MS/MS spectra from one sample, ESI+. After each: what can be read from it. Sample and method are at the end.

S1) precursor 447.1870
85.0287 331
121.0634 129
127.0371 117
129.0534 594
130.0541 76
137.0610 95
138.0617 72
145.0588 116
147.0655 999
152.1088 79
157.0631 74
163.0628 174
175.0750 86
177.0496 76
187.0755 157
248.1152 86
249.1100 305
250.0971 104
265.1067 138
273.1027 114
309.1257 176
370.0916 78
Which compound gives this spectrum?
Peaks explained: 147.0655 C6H11O4+, 129.0534 C6H9O3+, 85.0287 C4H5O2+. C20H31O11+; most likely C20H30O11 as [M+H]+. No structure assigned. Elutes at 1.7 min.

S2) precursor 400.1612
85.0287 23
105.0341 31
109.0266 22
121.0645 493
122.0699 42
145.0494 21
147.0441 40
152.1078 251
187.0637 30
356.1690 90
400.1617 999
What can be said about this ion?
Main product ions: 356.1690 C17H26NO7+, 152.1078 C9H14NO+, 121.0645 C8H9O+. C18H26NO9+; most likely C18H25NO9 as [M+H]+. No structure assigned. Class: Organooxygen compounds. Elutes at 1.2 min.
Ranked candidates for C18H25NO9 [M+H]+: CNCCc1ccc(OC2OC(COC(=O)CC(=O)O)C(O)C(O)C2O)cc1 (in silico), p=0.22; none of these, p=0.78

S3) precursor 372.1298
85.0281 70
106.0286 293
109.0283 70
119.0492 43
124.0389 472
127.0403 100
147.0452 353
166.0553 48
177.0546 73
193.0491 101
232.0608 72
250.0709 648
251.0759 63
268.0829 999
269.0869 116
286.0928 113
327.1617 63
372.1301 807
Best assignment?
Assigned ions: 268.0829 C12H14NO6+, 250.0709 C12H12NO5+. C16H22NO9+; most likely C16H21NO9 as [M+H]+. No structure assigned. Elutes at 1.6 min.
Ranked candidates for C16H21NO9 [M+H]+: CC(C)(OC1OC(COC(=O)c2cccnc2)C(O)C(O)C1O)C(=O)O (in silico), p=0.13; none of these, p=0.87

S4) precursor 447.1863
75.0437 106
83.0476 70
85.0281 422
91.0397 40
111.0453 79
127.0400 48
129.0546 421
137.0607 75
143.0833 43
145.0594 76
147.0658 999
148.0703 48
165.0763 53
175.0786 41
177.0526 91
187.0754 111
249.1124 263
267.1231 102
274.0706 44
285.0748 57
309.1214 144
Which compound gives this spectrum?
Fragment formulas: 249.1124 C14H17O4+, 147.0658 C6H11O4+, 129.0546 C6H9O3+, 85.0281 C4H5O2+. C20H31O11+; most likely C20H30O11 as [M+H]+. No structure assigned. Elutes at 1.7 min.

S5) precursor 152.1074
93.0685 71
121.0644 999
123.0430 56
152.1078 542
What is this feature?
Fragments: 121.0644 C8H9O+, 93.0685 C7H9+. Composition C9H14NO+; not identified further. Elutes at 0.5 min.

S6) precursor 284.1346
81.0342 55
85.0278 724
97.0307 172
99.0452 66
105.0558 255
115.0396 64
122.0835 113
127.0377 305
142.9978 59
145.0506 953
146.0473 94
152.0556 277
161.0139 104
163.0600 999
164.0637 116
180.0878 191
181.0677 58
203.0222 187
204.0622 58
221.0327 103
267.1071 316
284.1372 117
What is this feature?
Composition C10H22NO8+; not identified further. Elutes at 0.5 min.

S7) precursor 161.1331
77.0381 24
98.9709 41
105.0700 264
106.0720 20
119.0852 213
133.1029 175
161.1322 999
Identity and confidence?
Fragments: 119.0852 C9H11+, 105.0700 C8H9+, 77.0381 C6H5+. Composition C12H17+; not identified further. Elutes at 1.9 min.
Ranked candidates for C12H18O [M+H-H2O]+: CC1(C)C2CC=C(C3(O)CC3)C1C2, p=0.06; 2-ethenyl-6-ethylidenebicyclo[2.2.2]octan-2-ol, C=CC1(O)CC2CCC1C(=CC)C2, p=0.06; none of these, p=0.88

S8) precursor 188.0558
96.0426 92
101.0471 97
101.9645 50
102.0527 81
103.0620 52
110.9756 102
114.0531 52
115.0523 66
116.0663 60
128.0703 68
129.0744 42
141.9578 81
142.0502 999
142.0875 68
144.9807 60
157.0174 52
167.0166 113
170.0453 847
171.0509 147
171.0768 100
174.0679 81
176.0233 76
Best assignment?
Fragment formulas: 170.0453 C7H8NO4+, 142.0502 C6H8NO3+. C7H10NO5+; most likely C7H9NO5 as [M+H]+. No structure assigned. Elutes at 0.4 min.
Ranked candidates for C7H9NO5 [M+H]+: 2-[2-(methylamino)-2-oxoethylidene]butanedioic acid, CNC(=O)C=C(CC(=O)O)C(=O)O, p=0.14; 4-hydroxy-2,3,4,5-tetrahydropyridine-2,6-dicarboxylic acid, O=C(O)C1=NC(C(=O)O)CC(O)C1, p=0.06; 2-[[formyl(methyl)amino]methylidene]butanedioic acid, CN(C=O)C=C(CC(=O)O)C(=O)O, p=0.04; none of these, p=0.76

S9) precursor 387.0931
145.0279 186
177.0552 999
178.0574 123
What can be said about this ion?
Assigned ions: 177.0552 C10H9O3+, 145.0279 C9H5O2+. C16H19O11+; most likely C16H18O11 as [M+H]+. No structure assigned. Elutes at 1.7 min.
Ranked candidates for C16H18O11 [M+H]+: O-Feruloylgalactaric acid, COc1cc(C=CC(=O)OC(C(=O)O)C(O)C(O)C(O)C(=O)O)ccc1O, p=0.30; none of these, p=0.70

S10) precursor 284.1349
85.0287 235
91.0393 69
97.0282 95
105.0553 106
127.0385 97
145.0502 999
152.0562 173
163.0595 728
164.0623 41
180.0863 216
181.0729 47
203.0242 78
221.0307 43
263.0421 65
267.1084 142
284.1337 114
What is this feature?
Main product ions: 163.0595 C6H11O5+, 145.0502 C6H9O4+, 85.0287 C4H5O2+. Composition C10H22NO8+; not identified further. Elutes at 0.5 min.

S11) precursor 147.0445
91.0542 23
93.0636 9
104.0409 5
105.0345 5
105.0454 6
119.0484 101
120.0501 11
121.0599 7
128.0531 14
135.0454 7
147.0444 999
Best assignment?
Fragment formulas: 119.0484 C8H7O+, 91.0542 C7H7+. Composition C9H7O2+; not identified further. Elutes at 1.1 min.

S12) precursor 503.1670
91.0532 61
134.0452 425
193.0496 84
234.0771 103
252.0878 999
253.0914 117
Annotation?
Peaks explained: 252.0878 C12H14NO5+, 234.0771 C12H12NO4+, 193.0496 C10H9O4+, 134.0452 C4H8NO4+, 91.0532 C7H7+. Composition C24H27N2O10+; not identified further. Elutes at 1.7 min.

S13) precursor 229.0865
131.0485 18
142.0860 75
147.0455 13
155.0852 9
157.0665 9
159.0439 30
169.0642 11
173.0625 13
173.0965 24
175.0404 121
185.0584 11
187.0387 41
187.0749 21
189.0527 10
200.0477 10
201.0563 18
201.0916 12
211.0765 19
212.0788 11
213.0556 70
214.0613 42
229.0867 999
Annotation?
Main product ions: 213.0556 C13H9O3+, 175.0404 C10H7O3+. C14H13O3+; most likely C14H12O3 as [M+H]+. No structure assigned. Elutes at 0.6 min.
Ranked candidates for C14H12O3 [M+H]+: Seselin, CC1(C)C=Cc2c(ccc3ccc(=O)oc23)O1, p=0.09; Xanthyletin, CC1(C)C=Cc2cc3ccc(=O)oc3cc2O1, p=0.09; none of these, p=0.82

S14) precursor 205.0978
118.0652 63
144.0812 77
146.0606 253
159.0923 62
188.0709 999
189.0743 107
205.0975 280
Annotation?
Assigned ions: 188.0709 C11H10NO2+, 146.0606 C9H8NO+, 144.0812 C10H10N+, 118.0652 C8H8N+. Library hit: Tryptophan; C11H12N2O2; [M+H]+; NC(Cc1c[nH]c2ccccc12)C(=O)O. The isomer O=C(O)CNCc1c[nH]c2ccccc12 fits about as well. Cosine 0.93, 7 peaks. Elutes at 1.3 min.

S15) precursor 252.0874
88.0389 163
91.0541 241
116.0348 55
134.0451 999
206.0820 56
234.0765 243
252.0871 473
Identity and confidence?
Main product ions: 234.0765 C12H12NO4+, 206.0820 C11H12NO3+, 134.0451 C4H8NO4+, 116.0348 C4H6NO3+, 91.0541 C7H7+, 88.0389 C3H6NO2+. Phenylacetylaspartic acid, C12H13NO5, [M+H]+, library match (level 2). SMILES O=C(O)CC(NC(=O)Cc1ccccc1)C(=O)O. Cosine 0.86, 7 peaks. Elutes at 1.8 min.

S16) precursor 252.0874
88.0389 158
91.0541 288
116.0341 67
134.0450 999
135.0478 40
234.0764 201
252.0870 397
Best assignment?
Characteristic ions: 91.0541 benzyl/tropylium. Neutral formula C12H13NO5 ([M+H]+); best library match Phenylacetylaspartic acid, SMILES c1cccc(CC(=O)NC(CC(=O)O)C(=O)O)c1. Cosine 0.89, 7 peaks. Elutes at 1.7 min.

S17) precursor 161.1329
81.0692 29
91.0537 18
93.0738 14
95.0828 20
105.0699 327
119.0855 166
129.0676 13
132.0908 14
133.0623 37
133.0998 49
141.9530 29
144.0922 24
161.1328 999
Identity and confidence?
Assigned ions: 133.0998 C10H13+, 119.0855 C9H11+, 105.0699 C8H9+, 91.0537 C7H7+, 81.0692 C6H9+. Composition C12H17+; not identified further. Elutes at 1.8 min.
Ranked candidates for C12H18O [M+H-H2O]+: 1-ethenyl-2-methyl-5-prop-1-en-2-ylcyclohex-2-en-1-ol, C=CC1(O)CC(C(=C)C)CC=C1C, p=0.07; CC1(C)C2CC=C(C3(O)CC3)C1C2, p=0.07; 3-(6,6-dimethyl-2-bicyclo[3.1.1]hept-2-enyl)prop-2-en-1-ol, CC1(C)C2CC=C(C=CCO)C1C2, p=0.04; 4,7-dimethyl-2,3,4,4a,5,6-hexahydronaphthalen-2-ol, CC1=CC2=CC(O)CC(C)C2CC1, p=0.03; none of these, p=0.79

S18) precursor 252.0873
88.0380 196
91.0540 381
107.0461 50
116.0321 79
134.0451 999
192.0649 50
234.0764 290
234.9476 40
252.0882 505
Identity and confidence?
Losses: H2O (water) to 234.0764. Marker ions: 91.0540 benzyl/tropylium. Level 3: C12H13NO5 | [M+H]+ | Phenylacetylaspartic acid or isomer | O=C(O)CC(NC(=O)Cc1ccccc1)C(=O)O. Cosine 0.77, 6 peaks. Elutes at 1.8 min.

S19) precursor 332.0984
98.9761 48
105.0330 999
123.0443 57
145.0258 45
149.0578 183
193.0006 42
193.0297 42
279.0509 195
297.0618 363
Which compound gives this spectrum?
Fragments: 297.0618 C13H13O8+, 279.0509 C13H11O7+, 123.0443 C7H7O2+, 105.0330 C7H5O+. C13H18NO9+; most likely C13H14O9 as [M+NH4]+. No structure assigned. Elutes at 1.4 min.
Ranked candidates for C13H14O9 [M+NH4]+: 2-benzoyloxy-3,4,5-trihydroxyhexanedioic acid, O=C(OC(C(=O)O)C(O)C(O)C(O)C(=O)O)c1ccccc1, p=0.50; O=C(OC(C(O)C(=O)O)C(O)C(O)C(=O)O)c1ccccc1 (in silico), p=0.04; none of these, p=0.46

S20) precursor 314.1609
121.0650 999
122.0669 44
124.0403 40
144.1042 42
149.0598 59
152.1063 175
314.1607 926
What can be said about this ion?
Main product ions: 152.1063 C9H14NO+, 121.0650 C8H9O+. C15H24NO6+; most likely C15H23NO6 as [M+H]+. No structure assigned. Elutes at 0.4 min.
Ranked candidates for C15H23NO6 [M+H]+: CNCCc1ccc(OC2OC(CO)C(O)C(O)C2O)cc1 (in silico), p=0.23; none of these, p=0.77

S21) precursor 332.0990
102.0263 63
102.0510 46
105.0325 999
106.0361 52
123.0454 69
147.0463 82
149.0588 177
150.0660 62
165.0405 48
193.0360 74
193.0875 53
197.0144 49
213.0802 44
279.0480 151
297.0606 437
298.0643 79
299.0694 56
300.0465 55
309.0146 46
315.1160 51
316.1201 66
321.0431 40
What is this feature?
Fragments: 297.0606 C13H13O8+, 279.0480 C13H11O7+, 193.0875 C11H13O3+, 149.0588 C9H9O2+, 123.0454 C7H7O2+, 105.0325 C7H5O+. C13H18NO9+; most likely C13H14O9 as [M+NH4]+. No structure assigned. Elutes at 1.4 min.
Ranked candidates for C13H14O9 [M+NH4]+: 2-benzoyloxy-3,4,5-trihydroxyhexanedioic acid, O=C(OC(C(=O)O)C(O)C(O)C(O)C(=O)O)c1ccccc1, p=0.50; O=C(OC(C(O)C(=O)O)C(O)C(O)C(=O)O)c1ccccc1 (in silico), p=0.04; none of these, p=0.46

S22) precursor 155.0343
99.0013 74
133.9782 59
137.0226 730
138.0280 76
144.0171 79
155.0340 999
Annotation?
C7H7O4+; most likely C7H6O4 as [M+H]+. No structure assigned. Elutes at 1.1 min.
Ranked candidates for C7H6O4 [M+H]+: 2,4-Dihydroxybenzoic acid, O=C(O)c1ccc(O)cc1O, p=0.16; 2,5-dihydroxybenzoic acid, O=C(O)c1cc(O)ccc1O, p=0.08; 2,6-Dihydroxybenzoic acid, O=C(O)c1c(O)cccc1O, p=0.08; 2,3-Dihydroxybenzoic acid, O=C(O)c1cccc(O)c1O, p=0.06; none of these, p=0.62

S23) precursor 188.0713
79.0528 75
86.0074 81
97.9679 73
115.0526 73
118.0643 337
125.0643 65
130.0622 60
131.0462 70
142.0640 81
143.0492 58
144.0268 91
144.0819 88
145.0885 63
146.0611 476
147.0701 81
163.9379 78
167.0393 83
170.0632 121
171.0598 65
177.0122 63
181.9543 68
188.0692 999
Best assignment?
Fragment formulas: 146.0611 C9H8NO+, 144.0819 C10H10N+, 118.0643 C8H8N+. Composition C11H10NO2+; not identified further. Elutes at 1.3 min.

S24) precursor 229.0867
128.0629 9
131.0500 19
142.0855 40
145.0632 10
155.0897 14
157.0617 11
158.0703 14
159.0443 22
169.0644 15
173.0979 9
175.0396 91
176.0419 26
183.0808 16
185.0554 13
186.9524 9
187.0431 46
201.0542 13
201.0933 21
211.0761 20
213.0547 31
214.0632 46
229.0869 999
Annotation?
Assigned ions: 213.0547 C13H9O3+, 175.0396 C10H7O3+. C14H13O3+; most likely C14H12O3 as [M+H]+. No structure assigned. Elutes at 0.5 min.
Ranked candidates for C14H12O3 [M+H]+: Seselin, CC1(C)C=Cc2c(ccc3ccc(=O)oc23)O1, p=0.19; Xanthyletin, CC1(C)C=Cc2cc3ccc(=O)oc3cc2O1, p=0.11; none of these, p=0.70

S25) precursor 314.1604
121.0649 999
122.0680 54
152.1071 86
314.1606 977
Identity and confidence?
Main product ions: 152.1071 C9H14NO+, 121.0649 C8H9O+. Composition C15H24NO6+; not identified further. Elutes at 0.3 min.

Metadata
Source: Citrus sinensis
Acquired on: maXis 4G
Preparation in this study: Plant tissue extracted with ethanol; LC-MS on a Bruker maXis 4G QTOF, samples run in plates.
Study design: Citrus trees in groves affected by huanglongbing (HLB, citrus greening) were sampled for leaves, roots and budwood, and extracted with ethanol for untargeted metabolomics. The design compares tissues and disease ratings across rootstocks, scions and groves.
Health: Non-Survivor
Genotype: rootstock: Sour Orange
Hlb disease rating: 3
Strain: Parson Brown
Material: Roots
Study: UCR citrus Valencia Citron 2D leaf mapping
